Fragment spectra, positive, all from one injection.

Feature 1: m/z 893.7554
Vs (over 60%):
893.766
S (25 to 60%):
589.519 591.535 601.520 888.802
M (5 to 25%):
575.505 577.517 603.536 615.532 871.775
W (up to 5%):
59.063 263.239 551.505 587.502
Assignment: Best ion formula, uncertain: C56H102NaO6+. Observed at 10.5 min.
Peak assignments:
893.766 precursor
603.536 C39H71O4+
575.505 C37H67O4+

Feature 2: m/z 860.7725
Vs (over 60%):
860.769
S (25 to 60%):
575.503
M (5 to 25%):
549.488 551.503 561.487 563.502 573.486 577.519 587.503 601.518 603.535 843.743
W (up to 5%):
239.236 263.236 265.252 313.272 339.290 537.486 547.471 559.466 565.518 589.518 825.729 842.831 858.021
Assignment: triacylglycerol; TG 51:3; C54H98O6; [M+NH4]+. Sum composition; the individual chains are not resolved. Observed at 10.3 min.
Peak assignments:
860.769 precursor
843.743 C54H99O6+
603.535 C39H71O4+
601.518 C39H69O4+
589.518 C38H69O4+
587.503 C38H67O4+
577.519 C37H69O4+
575.503 C37H67O4+
573.486 C37H65O4+
565.518 C36H69O4+
563.502 C36H67O4+
561.487 C36H65O4+
551.503 C35H67O4+
549.488 C35H65O4+
339.290 C21H39O3+

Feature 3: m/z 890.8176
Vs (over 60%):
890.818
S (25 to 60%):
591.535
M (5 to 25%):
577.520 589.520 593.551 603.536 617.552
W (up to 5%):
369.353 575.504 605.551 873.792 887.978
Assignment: Level 3: TG 53:2 | C56H104O6 | [M+NH4]+. Observed at 10.7 min.
Peak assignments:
890.818 precursor
873.792 C56H105O6+
617.552 C40H73O4+
605.551 C39H73O4+
603.536 C39H71O4+
593.551 C38H73O4+
591.535 C38H71O4+
589.520 C38H69O4+
577.520 C37H69O4+
575.504 C37H67O4+
369.353 C27H45+

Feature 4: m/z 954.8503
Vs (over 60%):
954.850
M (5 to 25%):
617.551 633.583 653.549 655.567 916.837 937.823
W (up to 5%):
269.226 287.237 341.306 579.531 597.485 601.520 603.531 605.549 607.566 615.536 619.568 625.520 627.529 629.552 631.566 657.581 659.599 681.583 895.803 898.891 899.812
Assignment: Ion formula C61H112NO6+; adduct and structure open. Observed at 10.8 min.
Peak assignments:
954.850 precursor
937.823 C61H109O6+
916.837 C58H110NO6+
681.583 C45H77O4+
659.599 C43H79O4+
657.581 C43H77O4+
655.567 C43H75O4+
653.549 C43H73O4+
633.583 C41H77O4+
631.566 C41H75O4+
625.520 C41H69O4+
619.568 C40H75O4+
617.551 C40H73O4+
615.536 C40H71O4+
607.566 C39H75O4+
605.549 C39H73O4+
603.531 C39H71O4+
601.520 C39H69O4+
597.485 C39H65O4+
579.531 C37H71O4+
341.306 C21H41O3+
287.237 C20H31O+

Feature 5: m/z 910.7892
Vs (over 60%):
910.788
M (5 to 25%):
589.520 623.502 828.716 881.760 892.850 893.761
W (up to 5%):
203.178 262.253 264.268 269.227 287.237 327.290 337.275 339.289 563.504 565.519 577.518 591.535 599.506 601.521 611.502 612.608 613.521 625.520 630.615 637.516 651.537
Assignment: Ion formula C58H104NO6+; adduct and structure open. Class: Glycerolipids. Observed at 10.3 min.
Peak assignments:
910.788 precursor
893.761 C58H101O6+
881.760 C57H101O6+
828.716 C56H94NO3+
651.537 C43H71O4+
637.516 C42H69O4+
630.615 C42H80NO2+
625.520 C41H69O4+
623.502 C41H67O4+
613.521 C40H69O4+
612.608 C42H78NO+
611.502 C40H67O4+
601.521 C39H69O4+
599.506 C39H67O4+
591.535 C38H71O4+
589.520 C38H69O4+
577.518 C37H69O4+
565.519 C36H69O4+
563.504 C36H67O4+
339.289 C21H39O3+
337.275 C21H37O3+
327.290 C20H39O3+
287.237 C20H31O+
269.227 C20H29+
264.268 C18H34N+
262.253 C18H32N+
203.178 C15H23+

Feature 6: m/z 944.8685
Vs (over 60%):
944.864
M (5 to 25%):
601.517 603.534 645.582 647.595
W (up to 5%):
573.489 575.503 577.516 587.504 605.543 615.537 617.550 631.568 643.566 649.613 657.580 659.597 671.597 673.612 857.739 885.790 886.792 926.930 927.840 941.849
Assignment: Level 3: TG 57:3 | C60H110O6 | [M+NH4]+. Observed at 11.0 min.
Peak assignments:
944.864 precursor
927.840 C60H111O6+
673.612 C44H81O4+
671.597 C44H79O4+
659.597 C43H79O4+
649.613 C42H81O4+
647.595 C42H79O4+
645.582 C42H77O4+
643.566 C42H75O4+
631.568 C41H75O4+
603.534 C39H71O4+
601.517 C39H69O4+
587.504 C38H67O4+
575.503 C37H67O4+
573.489 C37H65O4+

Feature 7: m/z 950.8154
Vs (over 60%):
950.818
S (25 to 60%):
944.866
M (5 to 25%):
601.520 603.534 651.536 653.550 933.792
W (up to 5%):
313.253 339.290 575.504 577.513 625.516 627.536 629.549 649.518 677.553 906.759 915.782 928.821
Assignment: [M+NH4]+ of TG 58:7, C61H104O6 (rule-based lipid annotation). Observed at 10.3 min.
Peak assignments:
950.818 precursor
933.792 C61H105O6+
906.759 C58H100NO6+
677.553 C45H73O4+
653.550 C43H73O4+
651.536 C43H71O4+
649.518 C43H69O4+
629.549 C41H73O4+
603.534 C39H71O4+
601.520 C39H69O4+
575.504 C37H67O4+

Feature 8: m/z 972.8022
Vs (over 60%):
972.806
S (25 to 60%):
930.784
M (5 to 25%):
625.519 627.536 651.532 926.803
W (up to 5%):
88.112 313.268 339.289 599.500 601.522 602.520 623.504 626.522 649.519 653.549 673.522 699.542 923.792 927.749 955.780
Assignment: Ion formula C63H106NO6+; adduct and structure open. Observed at 10.2 min.
Peak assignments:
972.806 precursor
955.780 C63H103O6+
930.784 C61H104NO5+
673.522 C45H69O4+
651.532 C43H71O4+
649.519 C43H69O4+
625.519 C41H69O4+
623.504 C41H67O4+

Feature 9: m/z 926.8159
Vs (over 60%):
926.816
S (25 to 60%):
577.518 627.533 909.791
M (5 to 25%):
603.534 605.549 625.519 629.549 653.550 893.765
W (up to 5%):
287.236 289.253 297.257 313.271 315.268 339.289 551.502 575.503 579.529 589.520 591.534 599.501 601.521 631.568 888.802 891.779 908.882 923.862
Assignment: [M+NH4]+ of TG 56:5, C59H104O6 (rule-based lipid annotation). Sum composition; the individual chains are not resolved. Observed at 10.5 min.
Peak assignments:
926.816 precursor
909.791 C59H105O6+
891.779 C59H103O5+
888.802 C56H106NO6+
653.550 C43H73O4+
631.568 C41H75O4+
629.549 C41H73O4+
627.533 C41H71O4+
625.519 C41H69O4+
605.549 C39H73O4+
603.534 C39H71O4+
601.521 C39H69O4+
599.501 C39H67O4+
591.534 C38H71O4+
589.520 C38H69O4+
577.518 C37H69O4+
575.503 C37H67O4+
339.289 C21H39O3+
315.268 C22H35O+
297.257 C22H33+
289.253 C20H33O+
287.236 C20H31O+

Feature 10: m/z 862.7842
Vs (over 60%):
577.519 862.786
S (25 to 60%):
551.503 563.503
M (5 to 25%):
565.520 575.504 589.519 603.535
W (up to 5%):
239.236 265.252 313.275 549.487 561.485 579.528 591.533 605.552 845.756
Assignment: Level 3: TG 51:2 | C54H100O6 | [M+NH4]+. Observed at 10.5 min.
Peak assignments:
862.786 precursor
605.552 C39H73O4+
603.535 C39H71O4+
591.533 C38H71O4+
589.519 C38H69O4+
577.519 C37H69O4+
575.504 C37H67O4+
565.520 C36H69O4+
563.503 C36H67O4+
561.485 C36H65O4+
551.503 C35H67O4+
549.487 C35H65O4+

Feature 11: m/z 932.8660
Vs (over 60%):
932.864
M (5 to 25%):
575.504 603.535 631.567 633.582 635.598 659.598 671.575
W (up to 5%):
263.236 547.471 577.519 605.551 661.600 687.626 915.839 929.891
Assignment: Ion formula C59H114NO6+; adduct and structure open. Observed at 11.1 min.
Peak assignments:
932.864 precursor
915.839 C59H111O6+
687.626 C45H83O4+
659.598 C43H79O4+
635.598 C41H79O4+
633.582 C41H77O4+
631.567 C41H75O4+
605.551 C39H73O4+
603.535 C39H71O4+
577.519 C37H69O4+
575.504 C37H67O4+
547.471 C35H63O4+

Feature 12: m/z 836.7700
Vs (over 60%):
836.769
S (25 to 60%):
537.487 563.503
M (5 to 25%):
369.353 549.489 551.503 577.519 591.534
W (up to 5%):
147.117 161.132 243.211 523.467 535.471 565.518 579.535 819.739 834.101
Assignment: [M+NH4]+ of TG 49:1, C52H98O6 (rule-based lipid annotation). Sum composition; the individual chains are not resolved. Observed at 10.4 min.
Peak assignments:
836.769 precursor
591.534 C38H71O4+
579.535 C37H71O4+
577.519 C37H69O4+
565.518 C36H69O4+
563.503 C36H67O4+
551.503 C35H67O4+
549.489 C35H65O4+
537.487 C34H65O4+
535.471 C34H63O4+
369.353 C27H45+

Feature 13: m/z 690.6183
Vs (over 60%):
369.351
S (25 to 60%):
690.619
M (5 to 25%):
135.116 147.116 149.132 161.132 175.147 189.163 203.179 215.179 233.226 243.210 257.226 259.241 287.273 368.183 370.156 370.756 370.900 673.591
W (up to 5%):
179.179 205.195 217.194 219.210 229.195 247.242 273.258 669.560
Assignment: [M+NH4]+ of CE 20:4, C47H76O2 (rule-based lipid annotation). Observed at 10.5 min.
Peak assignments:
690.619 precursor
673.591 C47H77O2+
369.351 C27H45+
287.273 C21H35+
273.258 C20H33+
259.241 C19H31+
257.226 C19H29+
247.242 C18H31+
243.210 C18H27+
233.226 C17H29+
229.195 C17H25+
219.210 C16H27+
215.179 C16H23+
203.179 C15H23+
189.163 C14H21+
175.147 C13H19+
161.132 C12H17+
149.132 C11H17+
147.116 C11H15+
135.116 C10H15+

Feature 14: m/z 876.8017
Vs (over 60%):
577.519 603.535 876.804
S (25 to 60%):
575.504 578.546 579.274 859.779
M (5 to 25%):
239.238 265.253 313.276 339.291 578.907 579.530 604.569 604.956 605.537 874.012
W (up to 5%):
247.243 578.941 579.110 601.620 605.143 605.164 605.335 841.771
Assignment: Ion formula C55H106NO6+; adduct and structure open. Class: Glycerolipids. Observed at 10.6 min.
Peak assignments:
876.804 precursor
859.779 C55H103O6+
605.537 C38H71NO4+•
604.569 C39H74NO3+
603.535 C39H71O4+
579.530 C37H71O4+
578.546 C37H72NO3+
577.519 C37H69O4+
575.504 C37H67O4+
265.253 C18H33O+
239.238 C16H31O+

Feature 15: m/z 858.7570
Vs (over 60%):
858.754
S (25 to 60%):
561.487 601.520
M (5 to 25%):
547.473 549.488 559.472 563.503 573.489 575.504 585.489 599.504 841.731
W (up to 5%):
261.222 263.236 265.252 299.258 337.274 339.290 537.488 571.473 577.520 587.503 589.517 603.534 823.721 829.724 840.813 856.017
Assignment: triacylglycerol; TG 51:4; C54H96O6; [M+NH4]+. Observed at 10.1 min.
Peak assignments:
858.754 precursor
841.731 C54H97O6+
823.721 C54H95O5+
603.534 C39H71O4+
601.520 C39H69O4+
599.504 C39H67O4+
587.503 C38H67O4+
585.489 C38H65O4+
577.520 C37H69O4+
575.504 C37H67O4+
573.489 C37H65O4+
563.503 C36H67O4+
561.487 C36H65O4+
559.472 C36H63O4+
549.488 C35H65O4+
547.473 C35H63O4+
339.290 C21H39O3+
337.274 C21H37O3+
263.236 C18H31O+
261.222 C18H29O+

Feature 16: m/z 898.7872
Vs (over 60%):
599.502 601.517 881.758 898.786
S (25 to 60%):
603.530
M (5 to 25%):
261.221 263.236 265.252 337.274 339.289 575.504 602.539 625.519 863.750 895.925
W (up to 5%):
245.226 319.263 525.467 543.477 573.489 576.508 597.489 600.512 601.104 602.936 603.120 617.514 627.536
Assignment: triacylglycerol; TG 54:5; C57H100O6; [M+NH4]+. Observed at 10.2 min.
Peak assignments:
898.786 precursor
881.758 C57H101O6+
863.750 C57H99O5+
627.536 C41H71O4+
625.519 C41H69O4+
603.530 C39H71O4+
601.517 C39H69O4+
599.502 C39H67O4+
575.504 C37H67O4+
339.289 C21H39O3+
337.274 C21H37O3+
265.252 C18H33O+
263.236 C18H31O+
261.221 C18H29O+
245.226 C18H29+

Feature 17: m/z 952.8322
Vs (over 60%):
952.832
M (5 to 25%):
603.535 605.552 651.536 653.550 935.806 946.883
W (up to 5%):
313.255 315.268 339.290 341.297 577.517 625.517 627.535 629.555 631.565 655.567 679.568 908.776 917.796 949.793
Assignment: Lipid: TG 58:6 (C61H106O6, [M+NH4]+). Observed at 10.6 min.
Peak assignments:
952.832 precursor
935.806 C61H107O6+
908.776 C59H104O6+•
679.568 C45H75O4+
655.567 C43H75O4+
653.550 C43H73O4+
651.536 C43H71O4+
631.565 C41H75O4+
625.517 C41H69O4+
605.552 C39H73O4+
603.535 C39H71O4+
577.517 C37H69O4+
339.290 C21H39O3+

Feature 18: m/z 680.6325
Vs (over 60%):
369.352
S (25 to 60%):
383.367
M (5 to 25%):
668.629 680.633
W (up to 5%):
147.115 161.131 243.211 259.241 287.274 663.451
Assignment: [M+NH4]+ of CE 19:2, C46H78O2 (rule-based lipid annotation). Double-bond position and branching are not determined. Observed at 10.8 min.
Peak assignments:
680.633 precursor
383.367 C28H47+
369.352 C27H45+

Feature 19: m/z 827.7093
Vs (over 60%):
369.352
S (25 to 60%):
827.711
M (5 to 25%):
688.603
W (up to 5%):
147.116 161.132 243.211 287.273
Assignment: Best ion formula, uncertain: C51H96NaO6+. Observed at 10.3 min.
Peak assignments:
827.711 precursor
688.603 C44H80O5+•
369.352 C27H45+

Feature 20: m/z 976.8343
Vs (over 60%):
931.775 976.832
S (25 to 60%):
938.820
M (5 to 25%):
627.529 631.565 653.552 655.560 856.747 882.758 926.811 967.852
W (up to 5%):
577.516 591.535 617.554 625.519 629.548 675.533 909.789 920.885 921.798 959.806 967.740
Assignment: Ion formula C63H110NO6+; adduct and structure open. Class: Glycerolipids. Observed at 10.5 min.
Peak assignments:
976.832 precursor
938.820 C60H108NO6+
931.775 C61H103O6+
926.811 C59H108NO6+
882.758 C56H100NO6+
653.552 C43H73O4+
631.565 C41H75O4+
591.535 C38H71O4+

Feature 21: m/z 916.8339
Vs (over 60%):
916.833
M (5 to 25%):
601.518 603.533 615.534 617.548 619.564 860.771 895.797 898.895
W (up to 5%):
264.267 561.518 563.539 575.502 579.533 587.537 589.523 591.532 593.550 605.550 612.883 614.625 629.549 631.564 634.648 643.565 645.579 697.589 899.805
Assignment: Ion formula C58H110NO6+; adduct and structure open. Observed at 10.8 min.
Peak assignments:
916.833 precursor
899.805 C58H107O6+
860.771 C54H102NO6+
643.565 C42H75O4+
634.648 C42H84NO2+
629.549 C41H73O4+
619.564 C40H75O4+
617.548 C40H73O4+
615.534 C40H71O4+
614.625 C42H80NO+
605.550 C39H73O4+
603.533 C39H71O4+
601.518 C39H69O4+
593.550 C38H73O4+
591.532 C38H71O4+
587.537 C39H71O3+
575.502 C37H67O4+
563.539 C37H71O3+
264.267 C18H34N+

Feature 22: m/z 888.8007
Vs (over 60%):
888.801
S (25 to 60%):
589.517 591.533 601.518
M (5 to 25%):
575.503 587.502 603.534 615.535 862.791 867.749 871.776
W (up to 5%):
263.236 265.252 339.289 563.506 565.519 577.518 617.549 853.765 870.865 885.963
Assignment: [M+NH4]+ of TG 53:3, C56H102O6 (rule-based lipid annotation). Only the total of carbons and double bonds is known. Observed at 10.5 min.
Peak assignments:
888.801 precursor
871.776 C56H103O6+
862.791 C54H104NO6+
615.535 C40H71O4+
603.534 C39H71O4+
601.518 C39H69O4+
591.533 C38H71O4+
589.517 C38H69O4+
587.502 C38H67O4+
577.518 C37H69O4+
575.503 C37H67O4+
563.506 C36H67O4+

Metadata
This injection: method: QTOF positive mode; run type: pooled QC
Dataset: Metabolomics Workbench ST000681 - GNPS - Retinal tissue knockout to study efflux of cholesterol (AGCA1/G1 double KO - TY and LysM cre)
